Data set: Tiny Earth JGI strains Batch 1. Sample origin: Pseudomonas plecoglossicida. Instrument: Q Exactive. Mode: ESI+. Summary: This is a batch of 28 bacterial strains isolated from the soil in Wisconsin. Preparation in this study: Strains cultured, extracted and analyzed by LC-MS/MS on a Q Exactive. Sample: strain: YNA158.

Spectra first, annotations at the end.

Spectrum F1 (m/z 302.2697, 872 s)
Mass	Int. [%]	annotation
302.2697	100	C17H36NO3+ precursor
120.0661	38	C4H10NO3+
74.0609	36	C3H8NO+
57.0708	13	C4H9+
71.0864	12	C5H11+
88.0765	10	C4H10NO+
256.2642	9	C16H34NO+ loss of CH2O2
144.0448	8
85.1019	8	C6H13+
160.0762	7
102.0556	5	C4H8NO2+
56.0504	2	C3H6N+
172.0639	2
189.0662	2
Spectrum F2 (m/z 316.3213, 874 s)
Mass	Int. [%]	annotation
316.3218	100	C19H42NO2+ precursor
106.0869	28
88.0765	12
57.0708	11	C4H9+
71.0863	3	C5H11+
85.1020	3	C6H13+
311.2477	2
70.0659	2
132.8776	2
272.1509	1
269.8409	1
83.0864	1	C6H11+
81.0705	1	C6H9+
113.8894	1
83.1040	1
72.9891	1
Spectrum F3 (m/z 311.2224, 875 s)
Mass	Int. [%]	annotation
293.2119	100	C18H29O3+ loss of H2O
265.2170	59	C17H29O2+ loss of CH2O2
153.0914	12	C9H13O2+
125.0967	10	C8H13O+
195.1389	9	C12H19O2+
181.1228	9	C11H17O2+
237.2221	5	C16H29O+ loss of C2H2O3
111.0446	4	C6H7O2+
85.1019	4	C6H13+
155.1068	4
Spectrum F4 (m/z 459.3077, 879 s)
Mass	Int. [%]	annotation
86.0972	100	C5H12N+
266.1289	34
284.2591	25	C17H34NO2+
148.0611	7	C5H10NO4+
161.1399	6
294.1248	6
172.2141	5
119.0863	5	C9H11+
70.0660	5	C4H8N+
93.8748	4
Spectrum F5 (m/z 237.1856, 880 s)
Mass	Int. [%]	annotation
177.1643	100	C13H21+ loss of C2H4O2
237.1855	62	C15H25O2+ precursor
95.0862	54	C7H11+
121.1018	52	C9H13+
219.1748	43	C15H23O+ loss of H2O
109.1019	42	C8H13+
81.0707	41	C6H9+
107.0860	22	C8H11+
201.1648	20	C15H21+ loss of 2 H2O
123.1176	19	C9H15+
181.1230	18	C11H17O2+ loss of C4H8
175.1488	14	C13H19+ loss of C2H6O2
223.0645	13
93.0704	13	C7H9+
135.1172	13	C10H15+
57.0707	12	C4H9+
69.0707	10	C5H9+
67.0551	5	C5H7+
163.1124	5	C11H15O+ loss of C4H10O
167.1071	5	C10H15O2+ loss of C5H10
191.1798	5	C14H23+ loss of CH2O2
83.0863	5	C6H11+
153.0916	5	C9H13O2+ loss of C6H12
55.0550	5	C4H7+
137.1326	4	C10H17+
219.1021	4
161.1327	4
149.0411	4
Spectrum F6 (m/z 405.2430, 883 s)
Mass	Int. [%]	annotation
209.1905	100	C14H25O+
162.0224	99	C5H8NO3S+
116.0170	42	C4H6NOS+
144.0117	21	C5H6NO2S+
83.0862	20	C6H11+
69.0708	16	C5H9+
197.0716	15
284.2044	14	C16H30NOS+
302.2154	13	C16H32NO2S+
121.1016	13	C9H13+
191.1799	7	C14H23+
312.1993	7
388.2164	5	C19H34NO5S+ loss of NH3
97.1018	5	C7H13+
135.1173	5	C10H15+
95.0861	5	C7H11+
111.1174	4
405.2433	4	C19H37N2O5S+ precursor
250.1465	4
137.9660	3
206.1617	3
58.0196	3
76.0222	3
86.0973	3
57.9739	3
Spectrum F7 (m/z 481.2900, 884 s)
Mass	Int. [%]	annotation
481.2898	100	C23H42N2NaO7+ precursor
170.0430	17	C5H9NNaO4+
352.2474	14	C18H35NNaO4+
152.0322	12	C5H7NNaO3+
306.2416	3	C17H33NNaO2+
334.2356	2	C18H33NNaO3+
179.1066	2	C11H15O2+
368.0301	2
182.8034	2
239.1623	2	C12H24NaO3+
50.9018	2
69.0161	1
Spectrum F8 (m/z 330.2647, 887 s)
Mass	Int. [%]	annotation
128.1439	100	C8H18N+
188.1651	34	C10H22NO2+
312.2539	18	C18H34NO3+ loss of H2O
170.1545	17	C10H20NO+
270.2435	12	C16H32NO2+ loss of C2H4O2
142.1230	11	C8H16NO+
294.2431	10	C18H32NO2+ loss of 2 H2O
330.2646	9	C18H36NO4+ precursor
153.1277	9	C10H17O+
148.0608	8	C5H10NO4+
252.2326	7	C16H30NO+ loss of C2H6O3
130.0504	7	C5H8NO3+
69.0707	6	C5H9+
125.0966	6	C8H13O+
97.1019	6	C7H13+
83.0864	5	C6H11+
55.0552	5	C4H7+
100.1127	4
102.0556	4
135.1173	3
172.1342	3
Spectrum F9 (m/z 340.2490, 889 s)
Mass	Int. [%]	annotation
340.2492	100	C19H34NO4+ precursor
196.1339	59	C11H18NO2+
281.2356	59
308.2227	27	C18H30NO3+ loss of CH4O
238.1448	19	C13H20NO3+
224.1285	15	C12H18NO3+
294.2437	12	C18H32NO2+ loss of CH2O2
262.2172	7	C17H28NO+ loss of C2H6O3
322.2390	7	C19H32NO3+ loss of H2O
154.0502	6	C7H8NO3+
95.0862	6	C7H11+
290.2118	6	C18H28NO2+ loss of CH6O2
107.0862	5	C8H11+
55.0551	5	C4H7+
264.2328	5	C17H30NO+ loss of C2H4O3
239.1284	5	C13H19O4+
83.0862	5	C6H11+
69.0708	4	C5H9+
192.1391	4	C12H18NO+
320.0793	4
109.1016	4	C8H13+
152.0746	3
178.0970	3
54.8908	3
91.9626	3
203.1081	3
64.9915	3
146.8953	3
Spectrum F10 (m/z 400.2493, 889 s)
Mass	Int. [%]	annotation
150.0553	100	C8H8NO2+
382.2383	66	C24H32NO3+ loss of H2O
364.2277	65	C24H30NO2+ loss of 2 H2O
400.2490	19	C24H34NO4+ precursor
134.0604	13	C8H8NO+
81.0706	9	C6H9+
106.0658	8	C7H8N+
190.0869	7	C11H12NO2+
127.0758	7	C7H11O2+
85.0655	5	C5H9O+
135.1176	4
146.0969	3
346.2174	3
Spectrum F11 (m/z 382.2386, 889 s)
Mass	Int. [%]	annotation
134.0605	100	C8H8NO+
150.0555	91	C8H8NO2+
364.2282	85	C24H30NO2+ loss of H2O
382.2388	57	C24H32NO3+ precursor
106.0659	35	C7H8N+
146.0969	19	C10H12N+
175.1125	15	C12H15O+
81.0708	12	C6H9+
346.2174	9	C24H28NO+ loss of 2 H2O
188.1078	8	C12H14NO+
159.1171	8	C12H15+
200.1077	8	C13H14NO+
256.1702	8	C17H22NO+
268.1706	7	C18H22NO+
95.0862	6	C7H11+
160.1126	6	C11H14N+
107.0862	6	C8H11+
174.0920	6	C11H12NO+
133.1016	6	C10H13+
190.0868	6	C11H12NO2+
147.1171	5	C11H15+
144.0812	5	C10H10N+
118.0659	5	C8H8N+
93.0706	5	C7H9+
214.1238	5	C14H16NO+
121.1016	5	C9H13+
336.2328	4	C23H30NO+ loss of CH2O2
Spectrum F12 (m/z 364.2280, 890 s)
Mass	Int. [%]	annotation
134.0605	100	C8H8NO+
364.2276	100	C24H30NO2+ precursor
106.0658	55	C7H8N+
175.1125	43	C12H15O+
146.0968	39	C10H12N+
159.1176	10	C12H15+
150.0554	7	C8H8NO2+
346.2171	7	C24H28NO+ loss of H2O
174.0916	7	C11H12NO+
149.0968	6	C10H13O+
336.2329	5	C23H30NO+ loss of CO
310.1574	5
145.9488	5
214.0628	5
214.1712	4
118.0658	4	C8H8N+
296.9099	4
171.8030	4
151.1126	4	C10H15O+
95.0955	4
107.0503	4	C7H7O+
63.9262	4
Spectrum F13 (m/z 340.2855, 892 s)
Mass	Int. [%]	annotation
245.2271	100	C18H29+ loss of C2H9NO3
263.2375	95	C18H31O+ loss of C2H7NO2
95.0862	86	C7H11+
81.0706	76	C6H9+
280.2642	67
109.1018	63	C8H13+
97.1019	61	C7H13+
83.0863	54	C6H11+
133.1016	44	C10H13+
69.0707	43	C5H9+
123.1176	39	C9H15+
67.0550	34	C5H7+
121.1016	30	C9H13+
147.1172	26	C11H15+
107.0862	24	C8H11+
161.1331	24	C12H17+
163.1482	22
55.0552	22	C4H7+
93.0705	20	C7H9+
149.1334	19	C11H17+
175.1480	18	C13H19+
151.1486	13
119.0858	12	C9H11+
135.1171	12	C10H15+
114.0918	12
340.2865	12	C20H38NO3+ precursor
179.1799	12
57.0708	12	C4H9+
Spectrum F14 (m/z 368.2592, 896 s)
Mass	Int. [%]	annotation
150.0554	100	C8H8NO2+
368.2594	45	C24H34NO2+ precursor
95.0862	12	C7H11+
134.0604	11	C8H8NO+
190.0868	9	C11H12NO2+
81.0706	4	C6H9+
163.1486	4	C12H19+
121.1018	3
107.0862	3
109.1015	3
232.1338	3
Spectrum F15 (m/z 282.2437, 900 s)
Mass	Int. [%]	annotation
264.2330	100	C17H30NO+ loss of H2O
194.1546	55	C12H20NO+ loss of C5H12O
236.2379	12	C16H30N+ loss of CH2O2
180.1392	6	C11H18NO+
282.2430	3	C17H32NO2+ precursor
Spectrum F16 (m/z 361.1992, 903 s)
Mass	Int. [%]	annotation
243.1363	100	C14H20NaO2+
129.0187	39	C5H5O4+
361.2000	36	C19H30NaO5+ precursor
185.0810	12	C9H13O4+
171.1577	8
217.0049	8
86.8989	7
280.0564	7
78.8934	6
70.9729	6
58.0018	6
Spectrum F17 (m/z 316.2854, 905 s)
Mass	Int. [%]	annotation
256.2641	100	C16H34NO+ loss of C2H4O2
316.2854	45	C18H38NO3+ precursor
106.0869	19
88.0764	10	C4H10NO+
57.0707	5	C4H9+
71.0863	4	C5H11+
62.0609	4
Spectrum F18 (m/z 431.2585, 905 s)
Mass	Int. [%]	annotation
162.0224	100	C5H8NO3S+
116.0169	42	C4H6NOS+
144.0117	35	C5H6NO2S+
81.0706	27	C6H9+
235.2058	22	C16H27O+
109.1018	22	C8H13+
69.0707	19	C5H9+
431.2601	19	C21H39N2O5S+ precursor
98.9848	18
95.0861	18	C7H11+
123.1173	17	C9H15+
310.2207	8	C18H32NOS+
67.0550	8	C5H7+
217.1954	7	C16H25+
328.2307	7	C18H34NO2S+
414.2332	7	C21H36NO5S+ loss of NH3
121.1016	6	C9H13+
338.2145	6
55.0551	5	C4H7+
256.0216	5
133.1019	5	C10H13+
371.1996	5
193.1972	5
137.1329	5	C10H17+
377.2072	5
75.1017	4
97.1018	4
99.0898	4
Spectrum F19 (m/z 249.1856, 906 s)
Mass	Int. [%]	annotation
249.1855	100	C16H25O2+ precursor
135.0808	79	C9H11O+
175.1124	42	C12H15O+ loss of C4H10O
151.0758	39	C9H11O2+ loss of C7H14
149.0964	26	C10H13O+
147.0810	26	C10H11O+
109.1018	24	C8H13+
69.0707	21	C5H9+
57.0708	21	C4H9+
107.0499	18	C7H7O+
133.0653	9	C9H9O+
231.1752	8	C16H23O+ loss of H2O
193.1230	8	C12H17O2+ loss of C4H8
179.1076	7	C11H15O2+ loss of C5H10
161.0968	6	C11H13O+ loss of C5H12O
163.1122	5	C11H15O+ loss of C5H10O
189.1279	4	C13H17O+ loss of C3H8O
185.2023	4
192.2077	4
52.0112	4
Spectrum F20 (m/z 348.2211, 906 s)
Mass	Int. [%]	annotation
209.1908	100	C14H25O+
191.1800	87	C14H23+
331.1945	79	C17H31O4S+ loss of NH3
69.0708	44	C5H9+
199.1521	41	C12H23S+
83.0863	37	C6H11+
135.1172	34	C10H15+
95.0863	33	C7H11+
227.2011	30	C14H27O2+
97.1019	29	C7H13+
121.1017	25	C9H13+
125.0965	21	C8H13O+
57.0708	21	C4H9+
109.1017	21	C8H13+
139.1122	19	C9H15O+
149.1329	18	C11H17+
81.0706	17	C6H9+
348.2233	17	C17H34NO4S+ precursor
153.1276	17	C10H17O+
71.0865	16	C5H11+
97.0656	15	C6H9O+
111.0810	15	C7H11O+
111.1174	13	C8H15+
93.0706	12	C7H9+
85.1019	11	C6H13+
55.0552	10	C4H7+
107.0861	10	C8H11+
302.2159	9	C16H32NO2S+ loss of CH2O2
Spectrum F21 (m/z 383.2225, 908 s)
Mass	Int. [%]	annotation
383.2223	100	C24H31O4+ precursor
365.2117	89	C24H29O3+ loss of H2O
151.0393	86	C8H7O3+
135.0446	33	C8H7O2+
81.0706	32	C6H9+
201.0914	24	C13H13O2+
159.1174	24	C12H15+
95.0863	20	C7H11+
107.0861	19	C8H11+
189.0913	18	C12H13O2+
97.0655	17	C6H9O+
133.0287	17	C8H5O2+
175.1124	17	C12H15O+
147.0809	17	C10H11O+
109.1017	15	C8H13+
93.0707	14	C7H9+
133.0651	14	C9H9O+
161.0963	14	C11H13O+
121.1016	14	C9H13+
107.0496	13	C7H7O+
123.1173	13	C9H15+
133.1015	11	C10H13+
119.0859	11	C9H11+
165.0550	11	C9H9O3+
269.1545	10	C18H21O2+
175.0759	10	C11H11O2+
177.1277	9	C12H17O+
213.1638	9	C16H21+
Spectrum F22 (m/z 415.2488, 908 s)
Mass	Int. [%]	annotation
401.2334	100	C24H33O5+ loss of CH2
383.2225	49	C24H31O4+ loss of CH4O
365.2121	32	C24H29O3+ loss of CH6O2
151.0394	20	C8H7O3+
119.0861	16	C9H11+
86.0972	9
95.0862	9	C7H11+
81.0706	7	C6H9+
201.0915	7	C13H13O2+
165.0553	6	C9H9O3+
109.1018	6	C8H13+
97.0654	5	C6H9O+
159.1173	5	C12H15+
123.1175	5	C9H15+
135.0444	5	C8H7O2+
347.2017	4
133.0654	4
107.0862	4
147.0808	3
133.0288	3
145.1015	3
135.1174	3
175.1122	3
269.1542	3
189.0915	3
256.2280	3

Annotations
F1 (302.2697): C17H36NO3+; most likely C17H35NO3 as [M+H]+. No structure assigned. Likely class: Carboxylic acids and derivatives.
F2 (316.3213): Composition C19H42NO2+; not identified further. (p = 1.00)
F3 (311.2224): Composition C18H31O4+; not identified further.
F4 (459.3077): C23H43N2O7+; most likely C23H42N2O7 as [M+H]+. No structure assigned. (p = 0.96)
F5 (237.1856): Composition C15H25O2+; not identified further. (p = 1.00)
F6 (405.2430): Tentative composition C19H37N2O5S+. Likely class: Carboxylic acids and derivatives.
Possible structures for C19H36N2O5S [M+H]+ (probability): 16% CCCCCCCCCCCC(O)CC(=O)NC(CS)C(=O)NCC(=O)O (in silico); 84% other
F7 (481.2900): C23H42N2NaO7+; most likely C23H42N2O7 as [M+Na]+. No structure assigned. This ion alone may not settle the call.
F8 (330.2647): C18H36NO4+; most likely C18H35NO4 as [M+H]+. No structure assigned.
F9 (340.2490): C19H34NO4+; most likely C19H33NO4 as [M+H]+. No structure assigned. (p = 0.92)
F10 (400.2493): C24H34NO4+; most likely C24H33NO4 as [M+H]+. No structure assigned.
Possible structures for C24H33NO4 [M+H]+ (probability): 17% CC(=CCCC(C)=CCc1cc(C(=O)O)ccc1N)CCC=C(C)CCC(=O)O (in silico); 83% other
F11 (382.2386): Composition C24H32NO3+; not identified further. (p = 0.99)
F12 (364.2280): Composition C24H30NO2+; not identified further. (p = 0.99)
F13 (340.2855): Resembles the [M+CH3CN+H]+ spectrum of Neodihydroprotolichesterinic acid (CC1C(=O)OC(CCCCCCCCCC(C)(C)C)C1C(=O)O, m/z 368.2795); the precursor differs by -CO. That gives C18H34O3 ([M+CH3CN+H]+). The formula is firmer than the structure.
F14 (368.2592): Composition C24H34NO2+; not identified further. Likely class: Prenol lipids.
F15 (282.2437): Composition C17H32NO2+; not identified further.
F16 (361.1992): Composition C19H30NaO5+; not identified further. This ion alone may not settle the call. (p = 0.91)
F17 (316.2854): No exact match. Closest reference: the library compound, CCCCCCCCCCCCCCNC(CO)C(=O)O ([M+H]+ 302.2690), shifted by +14.0157 (+CH2). Formula C18H37NO3, [M+H]+. The formula is firmer than the structure.
F18 (431.2585): C21H39N2O5S+; most likely C21H38N2O5S as [M+H]+. No structure assigned.
F19 (249.1856): Composition C16H25O2+; not identified further. (p = 1.00)
F20 (348.2211): Composition C17H34NO4S+; not identified further. (p = 0.99)
F21 (383.2225): Composition C24H31O4+; not identified further. (p = 1.00)
F22 (415.2488): Composition C25H35O5+; not identified further. (p = 1.00)
